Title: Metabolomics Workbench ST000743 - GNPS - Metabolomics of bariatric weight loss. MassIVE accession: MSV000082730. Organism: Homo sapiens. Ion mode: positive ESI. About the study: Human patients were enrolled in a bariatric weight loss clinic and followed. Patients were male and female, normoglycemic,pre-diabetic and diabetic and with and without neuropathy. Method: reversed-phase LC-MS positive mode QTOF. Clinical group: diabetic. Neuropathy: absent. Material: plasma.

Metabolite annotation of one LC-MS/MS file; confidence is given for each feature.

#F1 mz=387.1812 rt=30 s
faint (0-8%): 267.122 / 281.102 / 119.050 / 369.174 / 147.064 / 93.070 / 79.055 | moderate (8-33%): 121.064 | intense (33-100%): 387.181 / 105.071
C22H27O6+; most likely C22H26O6 as [M+H]+. No structure assigned.
Candidates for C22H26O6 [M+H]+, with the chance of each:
0.51 Cc1ccc(C2OC3COC(c4ccc(C)cc4)OC3C(C(O)CO)O2)cc1
0.05 Cc1ccc(C2OCC(C3OC(c4ccc(C)cc4)OC3C(O)CO)O2)cc1
0.04 Cc1ccc(C2OCC(C(O)C(O)C3COC(c4ccc(C)cc4)O3)O2)cc1
0.40 not listed
Assigned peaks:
m/z 105.071 C8H9+
m/z 121.064 C8H9O+
m/z 267.122 C14H19O5+
m/z 387.181 C22H27O6+ precursor

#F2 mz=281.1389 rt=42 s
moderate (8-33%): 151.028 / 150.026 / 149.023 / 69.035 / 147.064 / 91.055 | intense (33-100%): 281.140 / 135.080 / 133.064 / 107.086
Ion formula C15H21O5+; adduct and structure open.
Assigned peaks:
m/z 91.055 C7H7+
m/z 107.086 C8H11+
m/z 133.064 C9H9O+
m/z 135.080 C9H11O+
m/z 147.064 C6H11O4+
m/z 149.023 C8H5O3+
m/z 281.140 C15H21O5+ precursor

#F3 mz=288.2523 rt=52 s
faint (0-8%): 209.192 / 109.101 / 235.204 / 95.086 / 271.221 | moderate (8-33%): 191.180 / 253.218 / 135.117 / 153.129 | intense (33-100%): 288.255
Ion formula C16H34NO3+; adduct and structure open.
Assigned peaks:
m/z 95.086 C7H11+
m/z 109.101 C8H13+
m/z 135.117 C10H15+
m/z 191.180 C14H23+ (loss of C2H11NO3)
m/z 235.204 C16H27O+ (loss of 2 H2O + NH3)
m/z 288.255 C16H34NO3+ precursor

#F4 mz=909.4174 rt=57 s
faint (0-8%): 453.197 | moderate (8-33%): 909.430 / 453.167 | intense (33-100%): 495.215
No annotation.

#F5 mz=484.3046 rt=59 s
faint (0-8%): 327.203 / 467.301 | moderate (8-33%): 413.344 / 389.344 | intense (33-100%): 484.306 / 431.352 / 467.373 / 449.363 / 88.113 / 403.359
Unknown.

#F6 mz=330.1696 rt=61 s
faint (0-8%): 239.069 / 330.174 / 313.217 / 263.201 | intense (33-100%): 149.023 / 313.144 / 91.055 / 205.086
Ion formula C19H24NO4+; adduct and structure open.
Assigned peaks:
m/z 91.055 C7H7+
m/z 149.023 C8H5O3+
m/z 205.086 C12H13O3+
m/z 313.144 C19H21O4+ (loss of NH3)

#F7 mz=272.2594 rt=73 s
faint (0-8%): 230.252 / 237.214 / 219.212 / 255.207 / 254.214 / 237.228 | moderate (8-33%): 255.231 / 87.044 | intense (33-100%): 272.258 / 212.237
C16H34NO2+; most likely C16H33NO2 as [M+H]+. No structure assigned.
Candidates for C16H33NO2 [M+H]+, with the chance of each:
0.12 CCCCCCCCCCCCNCCOC(C)=O (in silico)
0.88 not listed
Assigned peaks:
m/z 87.044 C4H7O2+
m/z 212.237 C14H30N+ (loss of C2H4O2)
m/z 219.212 C16H27+ (loss of 2 H2O + NH3)
m/z 255.231 C16H31O2+ (loss of NH3)
m/z 272.258 C16H34NO2+ precursor

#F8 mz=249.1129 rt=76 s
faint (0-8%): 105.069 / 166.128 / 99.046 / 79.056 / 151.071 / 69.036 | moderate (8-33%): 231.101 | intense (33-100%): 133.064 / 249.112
Ion formula C14H17O4+; adduct and structure open.
Assigned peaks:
m/z 105.069 C8H9+
m/z 133.064 C9H9O+
m/z 231.101 C14H15O3+ (loss of H2O)
m/z 249.112 C14H17O4+ precursor

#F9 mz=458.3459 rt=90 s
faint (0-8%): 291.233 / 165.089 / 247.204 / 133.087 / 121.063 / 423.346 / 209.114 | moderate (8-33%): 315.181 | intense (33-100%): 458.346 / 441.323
C25H48NO6+; most likely C25H44O6 as [M+NH4]+. No structure assigned.
Candidates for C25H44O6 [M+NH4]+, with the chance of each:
0.50 CCCCCCC(C)(C)c1ccc(OCCOCCOCCOCCOCCO)cc1
0.06 CCCCCCCCCc1ccc(OCCOCCOCCOCCOCCO)cc1
0.04 CCC(C)CCC(CC)c1ccc(OCCOCCOCCOCCOCCO)cc1
0.04 CCCCCC(C)(CC)c1ccc(OCCOCCOCCOCCOCCO)cc1
0.36 not listed
Assigned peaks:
m/z 315.181 C16H27O6+
m/z 441.323 C25H45O6+ (loss of NH3)
m/z 458.346 C25H48NO6+ precursor

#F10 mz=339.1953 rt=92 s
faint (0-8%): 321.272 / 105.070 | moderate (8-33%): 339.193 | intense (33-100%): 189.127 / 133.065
Ion formula C22H27O3+; adduct and structure open.
Assigned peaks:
m/z 133.065 C9H9O+
m/z 189.127 C13H17O+
m/z 339.193 C22H27O3+ precursor

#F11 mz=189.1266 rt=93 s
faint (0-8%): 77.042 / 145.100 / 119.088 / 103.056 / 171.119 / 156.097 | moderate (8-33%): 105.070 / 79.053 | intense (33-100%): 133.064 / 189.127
Ion formula C13H17O+; adduct and structure open.
Candidates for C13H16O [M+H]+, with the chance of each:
0.12 1-(4-ethylphenyl)-3-methylbut-2-en-1-one, CCc1ccc(C(=O)C=C(C)C)cc1
0.88 not listed
Assigned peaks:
m/z 79.053 C6H7+
m/z 105.070 C8H9+ (loss of C5H8O)
m/z 133.064 C9H9O+ (loss of C4H8)
m/z 189.127 C13H17O+ precursor

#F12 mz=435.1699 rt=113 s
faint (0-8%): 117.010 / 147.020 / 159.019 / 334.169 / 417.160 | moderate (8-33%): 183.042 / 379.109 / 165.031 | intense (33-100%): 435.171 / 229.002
C19H33O7P2+; most likely C19H32O7P2 as [M+H]+. No structure assigned.
Candidates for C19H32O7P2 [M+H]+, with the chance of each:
0.20 CC(C)(C)c1ccc(OP2OCC(CO)(COP(O)O)CO2)c(C(C)(C)C)c1 (in silico)
0.80 not listed
Assigned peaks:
m/z 147.020 C5H8O3P+
m/z 159.019 C6H8O3P+
m/z 165.031 C5H10O4P+
m/z 229.002 C5H11O6P2+
m/z 379.109 C15H25O7P2+ (loss of C4H8)
m/z 417.160 C19H31O6P2+ (loss of H2O)
m/z 435.171 C19H33O7P2+ precursor

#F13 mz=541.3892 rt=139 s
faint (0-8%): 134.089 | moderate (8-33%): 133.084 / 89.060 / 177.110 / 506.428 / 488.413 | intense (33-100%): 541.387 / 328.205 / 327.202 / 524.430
Unknown.

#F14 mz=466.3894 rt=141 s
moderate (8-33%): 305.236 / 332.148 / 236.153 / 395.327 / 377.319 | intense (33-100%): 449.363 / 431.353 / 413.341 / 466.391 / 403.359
Ion formula C28H52NO4+; adduct and structure open.
Assigned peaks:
m/z 305.236 C19H31NO2+•
m/z 377.319 C28H41+ (loss of H11NO4)
m/z 403.359 C27H47O2+ (loss of CH5NO2)
m/z 413.341 C28H45O2+ (loss of 2 H2O + NH3)
m/z 431.353 C28H47O3+ (loss of H2O + NH3)
m/z 449.363 C28H49O4+ (loss of NH3)
m/z 466.391 C28H52NO4+ precursor

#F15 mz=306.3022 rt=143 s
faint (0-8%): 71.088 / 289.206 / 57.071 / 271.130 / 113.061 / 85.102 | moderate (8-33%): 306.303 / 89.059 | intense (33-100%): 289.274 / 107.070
C17H40NO3+; most likely C17H36O3 as [M+NH4]+. No structure assigned. Class: Organooxygen compounds.
Candidates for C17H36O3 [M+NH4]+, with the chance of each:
0.44 2-(2-tridecoxyethoxy)ethanol, CCCCCCCCCCCCCOCCOCCO
0.03 2-[2-(11-methyldodecoxy)ethoxy]ethanol, CC(C)CCCCCCCCCCOCCOCCO
0.53 not listed
Assigned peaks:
m/z 57.071 C4H9+
m/z 107.070 C4H11O3+
m/z 289.274 C17H37O3+ (loss of NH3)
m/z 306.303 C17H40NO3+ precursor

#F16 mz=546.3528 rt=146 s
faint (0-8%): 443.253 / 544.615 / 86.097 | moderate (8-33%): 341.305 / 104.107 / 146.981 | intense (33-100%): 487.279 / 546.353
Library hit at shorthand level: LPC 18:0 | C26H54NO7P | [M+Na]+. The spectrum gives chain length, not branching or attachment site.
Assigned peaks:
m/z 104.107 C5H14NO+
m/z 146.981 C2H5NaO4P+
m/z 341.305 C21H41O3+
m/z 443.253 C21H41NaO6P+
m/z 487.279 C23H45NaO7P+ (loss of C3H9N)
m/z 546.353 C26H54NNaO7P+ precursor

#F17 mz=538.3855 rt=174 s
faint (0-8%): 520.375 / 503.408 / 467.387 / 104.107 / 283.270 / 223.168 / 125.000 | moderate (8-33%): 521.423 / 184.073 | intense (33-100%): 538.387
Level 3: LPC 19:0 | C27H56NO7P | [M+H]+. Branching and the place of the chain on the backbone are not determined.
Assigned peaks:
m/z 104.107 C5H14NO+
m/z 125.000 C2H6O4P+
m/z 184.073 C5H15NO4P+
m/z 223.168 C14H23O2+
m/z 467.387 C25H56O5P+ (loss of C2HNO2)
m/z 520.375 C27H55NO6P+ (loss of H2O)
m/z 538.387 C27H57NO7P+ precursor

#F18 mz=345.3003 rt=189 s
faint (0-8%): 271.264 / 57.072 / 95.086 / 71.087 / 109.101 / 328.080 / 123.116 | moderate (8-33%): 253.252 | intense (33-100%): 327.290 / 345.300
Ion formula C20H41O4+; adduct and structure open.
Assigned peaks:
m/z 95.086 C7H11+
m/z 253.252 C17H33O+ (loss of C3H8O3)
m/z 271.264 C17H35O2+ (loss of C3H6O2)
m/z 327.290 C20H39O3+ (loss of H2O)
m/z 345.300 C20H41O4+ precursor

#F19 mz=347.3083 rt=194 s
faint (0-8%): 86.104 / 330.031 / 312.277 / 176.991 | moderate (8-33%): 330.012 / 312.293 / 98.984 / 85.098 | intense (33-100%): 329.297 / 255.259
No confident match or formula.

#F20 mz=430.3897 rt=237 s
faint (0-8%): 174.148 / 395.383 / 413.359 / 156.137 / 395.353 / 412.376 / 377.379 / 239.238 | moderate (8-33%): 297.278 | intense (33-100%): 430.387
Ion formula C25H52NO4+; adduct and structure open.
Assigned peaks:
m/z 156.137 C9H18NO+
m/z 174.148 C9H20NO2+
m/z 297.278 C19H37O2+
m/z 395.353 C25H47O3+ (loss of H2O + NH3)
m/z 412.376 C25H50NO3+ (loss of H2O)
m/z 430.387 C25H52NO4+ precursor

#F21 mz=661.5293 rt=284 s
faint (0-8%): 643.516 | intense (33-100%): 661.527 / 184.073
Fragments are those of a sphingomyelin. Mass fits SM 31:1;O2, C36H73N2O6P, as [M+H]+.
Assigned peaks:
m/z 184.073 C5H15NO4P+
m/z 661.527 C36H74N2O6P+ precursor

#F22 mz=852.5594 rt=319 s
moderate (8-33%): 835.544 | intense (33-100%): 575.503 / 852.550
phosphatidylinositol; PI 34:2; C43H79O13P; [M+NH4]+.
Assigned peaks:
m/z 575.503 C37H67O4+
m/z 852.550 C43H83NO13P+ precursor

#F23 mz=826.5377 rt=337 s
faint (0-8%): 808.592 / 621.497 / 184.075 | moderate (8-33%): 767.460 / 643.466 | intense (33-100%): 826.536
C46H78NNaO8P+; most likely C46H78NO8P as [M+Na]+. No structure assigned.
Assigned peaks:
m/z 184.075 C12H10NO+
m/z 767.460 C43H69NaO8P+ (loss of C3H9N)
m/z 826.536 C46H78NNaO8P+ precursor

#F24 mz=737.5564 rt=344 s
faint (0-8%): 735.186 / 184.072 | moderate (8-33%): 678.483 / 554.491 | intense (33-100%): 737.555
C40H79N2NaO6P+; most likely C40H79N2O6P as [M+Na]+. No structure assigned.
Assigned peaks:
m/z 678.483 C37H70NNaO6P+ (loss of C3H9N)
m/z 737.555 C40H79N2NaO6P+ precursor

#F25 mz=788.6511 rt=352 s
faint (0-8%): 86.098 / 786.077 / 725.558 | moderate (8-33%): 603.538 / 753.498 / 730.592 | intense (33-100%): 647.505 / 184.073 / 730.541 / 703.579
ether phosphatidylcholine; PC O-37:1; C45H90NO7P; [M+H]+.
Assigned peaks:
m/z 184.073 C5H15NO4P+
m/z 703.579 C44H80O4P+ (loss of CH11NO3)

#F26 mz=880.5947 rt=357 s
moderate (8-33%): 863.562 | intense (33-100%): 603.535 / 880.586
C45H87NO13P+; most likely C45H83O13P as [M+NH4]+. No structure assigned.
Assigned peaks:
m/z 603.535 C39H71O4+
m/z 863.562 C45H84O13P+ (loss of NH3)
m/z 880.586 C45H87NO13P+ precursor

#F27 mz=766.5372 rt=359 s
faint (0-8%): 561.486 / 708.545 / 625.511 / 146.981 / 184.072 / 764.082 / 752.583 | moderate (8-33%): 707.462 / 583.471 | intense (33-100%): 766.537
Ion formula C41H78NNaO8P+; adduct and structure open.
Assigned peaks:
m/z 146.981 C2H5NaO4P+
m/z 707.462 C38H69NaO8P+ (loss of C3H9N)
m/z 766.537 C41H78NNaO8P+ precursor

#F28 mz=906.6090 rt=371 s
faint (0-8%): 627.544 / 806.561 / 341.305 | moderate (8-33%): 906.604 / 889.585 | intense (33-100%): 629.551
Level 3: PI 38:3 | C47H85O13P | [M+NH4]+.
Assigned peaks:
m/z 627.544 C38H76O4P+
m/z 629.551 C41H73O4+
m/z 906.604 C47H89NO13P+ precursor

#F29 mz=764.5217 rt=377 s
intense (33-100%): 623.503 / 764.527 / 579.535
Ion formula C43H75NO8P+; adduct and structure open. Class: Glycerophospholipids.
Assigned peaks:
m/z 579.535 C37H71O4+
m/z 623.503 C41H67O4+
m/z 764.527 C43H75NO8P+ precursor

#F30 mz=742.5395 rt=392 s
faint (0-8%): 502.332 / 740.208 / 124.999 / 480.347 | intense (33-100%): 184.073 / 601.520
Ion formula C41H77NO8P+; adduct and structure open. Class: Glycerophospholipids.
Assigned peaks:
m/z 184.073 C5H15NO4P+
m/z 601.520 C39H69O4+
